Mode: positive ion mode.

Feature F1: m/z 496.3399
89.0604 (8), 104.1075 (71, C5H14NO+), 133.0861 (13), 177.1127 (4), 184.0735 (71), 283.1754 (28), 478.3289 (16, C24H49NO6P+ (loss of H2O)), 496.3400 (100, precursor)
Which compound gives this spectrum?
lysophosphatidylcholine; LPC 16:0; C24H50NO7P; [M+H]+. tR 12.5 min.

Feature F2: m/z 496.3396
58.0660 (11, C3H8N+), 89.0603 (7), 104.1075 (77, C5H14NO+), 133.0860 (10), 177.1125 (5), 184.0735 (79), 283.1756 (27), 341.3041 (7, C21H41O3+), 478.3297 (18, C24H49NO6P+ (loss of H2O)), 496.3402 (100, precursor)
Which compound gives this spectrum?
[M+H]+ of LPC 16:0, C24H50NO7P (rule-based lipid annotation). tR 12.7 min.

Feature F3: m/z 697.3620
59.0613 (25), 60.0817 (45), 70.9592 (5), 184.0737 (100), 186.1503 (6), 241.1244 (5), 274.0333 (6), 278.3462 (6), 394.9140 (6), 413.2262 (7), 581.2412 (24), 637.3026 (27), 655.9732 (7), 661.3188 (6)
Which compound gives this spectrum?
No confident match or formula. tR 12.1 min.

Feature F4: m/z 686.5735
184.0735 (31), 279.1232 (21, C15H19O5+), 313.2742 (13, C19H37O3+), 335.1871 (4, C19H27O5+), 413.3074 (61), 445.1862 (100), 501.2498 (13), 551.5068 (9), 651.5356 (25, C43H71O4+ (loss of H2O + NH3))
Best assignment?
DG 16:0_24:6, C43H72O5, [M+NH4]+; diacylglycerol by its class-specific fragments. tR 12.9 min.

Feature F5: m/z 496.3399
89.0604 (24), 104.1075 (73, C5H14NO+), 133.0861 (29), 177.1125 (17), 184.0735 (77), 283.1753 (100), 415.3192 (8), 433.3300 (8), 478.3292 (14, C24H49NO6P+ (loss of H2O)), 496.3397 (98, precursor)
Best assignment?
Lipid: LPC 16:0 (C24H50NO7P, [M+H]+). tR 12.1 min.

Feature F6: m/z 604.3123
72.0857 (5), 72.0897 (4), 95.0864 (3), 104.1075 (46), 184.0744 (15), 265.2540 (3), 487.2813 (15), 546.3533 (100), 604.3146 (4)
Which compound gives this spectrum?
Not annotated. tR 12.4 min.

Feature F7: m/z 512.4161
69.0396 (5), 89.0605 (35, C4H9O2+), 133.0860 (62, C6H13O3+), 174.9949 (6), 177.1127 (13, C8H17O4+), 184.0735 (13), 200.9689 (6), 283.1732 (8), 327.2016 (100, C14H31O8+), 386.6537 (7)
Annotation?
C26H58NO8+; most likely C26H54O8 as [M+NH4]+. No structure assigned. Class: Organooxygen compounds. Estimated probability 0.94. tR 12.4 min.
Structure candidates for C26H54O8 [M+NH4]+, most likely first: Dodecylheptaglycol, CCCCCCCCCCCCOCCOCCOCCOCCOCCOCCOCCO: 13%; CCCCCCCCCCC(C)OCCOCCOCCOCCOCCOCCOCCO (in silico): 7%; CCCCCCCC(CCCC)OCCOCCOCCOCCOCCOCCOCCO: 6%; other: 74%

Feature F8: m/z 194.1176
58.0660 (3, C3H8N+), 91.0231 (2), 101.0604 (3, C5H9O2+ (loss of C6H7N)), 135.0443 (10, C8H7O2+ (loss of C3H9N)), 194.1178 (100, precursor)
Best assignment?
C11H16NO2+; most likely C11H15NO2 as [M+H]+. No structure assigned. Estimated probability 0.90. tR 12.6 min.
Structure candidates for C11H15NO2 [M+H]+, most likely first: 1,3-Benzodioxolylbutanamine, CCC(N)Cc1ccc2c(c1)OCO2: 11%; CNC(C)Cc1cccc(C(=O)O)c1 (in silico): 6%; other: 83%

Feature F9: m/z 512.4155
72.0817 (8), 89.0606 (21, C4H9O2+), 133.0859 (46, C6H13O3+), 152.8443 (5), 163.8398 (5), 177.1122 (12, C8H17O4+), 184.0737 (13), 207.0299 (6), 327.2016 (100, C14H31O8+)
Best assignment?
C26H58NO8+; most likely C26H54O8 as [M+NH4]+. No structure assigned. Class: Organooxygen compounds. Estimated probability 0.93. tR 12.6 min.
Structure candidates for C26H54O8 [M+NH4]+, most likely first: Dodecylheptaglycol, CCCCCCCCCCCCOCCOCCOCCOCCOCCOCCOCCO: 13%; CCCCCCCCCCC(C)OCCOCCOCCOCCOCCOCCOCCO (in silico): 7%; CCCCCCCC(CCCC)OCCOCCOCCOCCOCCOCCOCCO: 6%; other: 74%

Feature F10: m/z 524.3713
104.1075 (11, C5H14NO+), 184.0735 (100), 506.3636 (4), 524.3716 (24, precursor)
Annotation?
Ion formula C26H55NO7P+; adduct and structure open. Class: Glycerophospholipids. Estimated probability 1.00. tR 12.3 min.

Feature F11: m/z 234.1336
173.0811 (15, C8H13O4+ (loss of C2H7NO)), 217.1072 (100, C10H17O5+ (loss of NH3)), 217.1279 (3)
Which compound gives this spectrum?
Ion formula C10H20NO5+; adduct and structure open. Estimated probability 1.00. tR 12.6 min.

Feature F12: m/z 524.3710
104.1075 (84, C5H14NO+), 184.0734 (67), 506.3607 (15, C26H53NO6P+ (loss of H2O)), 524.3715 (100, precursor)
Annotation?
Level 3: LPC 18:0 | C26H54NO7P | [M+H]+. tR 12.5 min.

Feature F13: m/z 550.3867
104.1075 (79, C5H14NO+), 184.0735 (73), 532.3766 (17, C28H55NO6P+ (loss of H2O)), 550.3898 (100, precursor)
Identity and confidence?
Fragments are those of a lysophosphatidylcholine. Mass fits LPC 20:1, C28H56NO7P, as [M+H]+. The chain is known only by its carbons and double bonds. tR 12.7 min.

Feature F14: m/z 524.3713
89.0604 (4), 104.1075 (74, C5H14NO+), 184.0735 (69), 506.3613 (16, C26H53NO6P+ (loss of H2O)), 524.3729 (100, precursor)
Annotation?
Lipid: LPC 18:0 (C26H54NO7P, [M+H]+). tR 12.9 min.

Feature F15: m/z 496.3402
89.0603 (31), 104.1075 (75, C5H14NO+), 133.0862 (33), 177.1125 (14), 184.0735 (79), 283.1755 (62), 285.2792 (6, C18H37O2+), 415.3210 (9), 433.3315 (5), 478.3295 (17, C24H49NO6P+ (loss of H2O)), 479.3957 (22), 496.3401 (100, precursor)
What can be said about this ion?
lysophosphatidylcholine; LPC 16:0; C24H50NO7P; [M+H]+. tR 12.4 min.

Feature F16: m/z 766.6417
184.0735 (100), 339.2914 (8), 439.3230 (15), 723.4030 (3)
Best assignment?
Unassigned. tR 12.9 min.

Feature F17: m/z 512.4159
86.0971 (5), 89.0602 (37, C4H9O2+), 133.0863 (36, C6H13O3+), 157.1691 (5), 177.1129 (25, C8H17O4+), 184.0740 (23), 327.2019 (100, C14H31O8+), 495.3893 (6, C26H55O8+ (loss of NH3))
Annotation?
C26H58NO8+; most likely C26H54O8 as [M+NH4]+. No structure assigned. Estimated probability 0.95. tR 12.2 min.
Structure candidates for C26H54O8 [M+NH4]+, most likely first: Dodecylheptaglycol, CCCCCCCCCCCCOCCOCCOCCOCCOCCOCCOCCO: 14%; CCCCCCCCCCC(C)OCCOCCOCCOCCOCCOCCOCCO (in silico): 7%; CCCCCCCC(CCCC)OCCOCCOCCOCCOCCOCCOCCO: 6%; other: 73%

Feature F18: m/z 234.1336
155.0703 (3), 173.0818 (12, C8H13O4+ (loss of C2H7NO)), 217.1072 (100, C10H17O5+ (loss of NH3))
Which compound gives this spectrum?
Lactone G (AA-DEG), O=C1CCCCC(=O)OCCOCCO1 or a close isomer (C10H16O5, [M+NH4]+). Estimated probability 0.94. tR 12.2 min.
Structure candidates for C10H16O5 [M+NH4]+, most likely first: Lactone G (AA-DEG), O=C1CCCCC(=O)OCCOCCO1: 46%; other: 54%

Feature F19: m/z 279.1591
57.0708 (14, C4H9+), 59.0781 (3), 103.8867 (3), 149.0235 (100, C8H5O3+), 161.9072 (3)
Which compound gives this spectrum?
C16H23O4+; most likely C16H22O4 as [M+H]+. No structure assigned. Estimated probability 0.98. tR 12.7 min.
Structure candidates for C16H22O4 [M+H]+, most likely first: Dibutyl phthalate, CCCCOC(=O)c1ccccc1C(=O)OCCCC: 30%; Diisobutyl phthalate, CC(C)COC(=O)c1ccccc1C(=O)OCC(C)C: 16%; MEHP, CCCCC(CC)COC(=O)c1ccccc1C(=O)O: 6%; other: 48%

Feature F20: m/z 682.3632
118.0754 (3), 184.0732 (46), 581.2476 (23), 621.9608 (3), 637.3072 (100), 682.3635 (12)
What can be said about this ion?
No annotation. tR 12.7 min.

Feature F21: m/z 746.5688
184.0735 (100), 571.8192 (5), 603.5334 (26, C39H71O4+), 723.3648 (6)
Annotation?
C41H81NO8P+; most likely C41H80NO8P as [M+H]+. No structure assigned. Class: Glycerophospholipids. Estimated probability 0.92. tR 12.7 min.

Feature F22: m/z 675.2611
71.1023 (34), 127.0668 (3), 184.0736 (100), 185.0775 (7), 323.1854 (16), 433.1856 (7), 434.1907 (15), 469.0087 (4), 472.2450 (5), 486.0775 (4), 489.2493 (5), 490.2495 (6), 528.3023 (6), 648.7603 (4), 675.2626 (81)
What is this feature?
No annotation. tR 12.0 min.

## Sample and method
Sample origin: Mus musculus
Mass spectrometer: Q Exactive
Study design: LC-MS/MS data from mouse whole brain lipid extracts and lipid standard mixes were acquired to support FDR-controlled metabolite annotation for imaging mass spectrometry. The runs differ mainly in collision energy and sample type (brain extract vs standard mix).
This injection: material: whole brain; extract: chloroform lipid extract, 3x diluted; genotype: wild type
Data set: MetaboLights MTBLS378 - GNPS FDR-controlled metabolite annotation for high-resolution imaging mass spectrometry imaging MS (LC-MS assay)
Keywords: GNPS Metabolomics MetaboLights
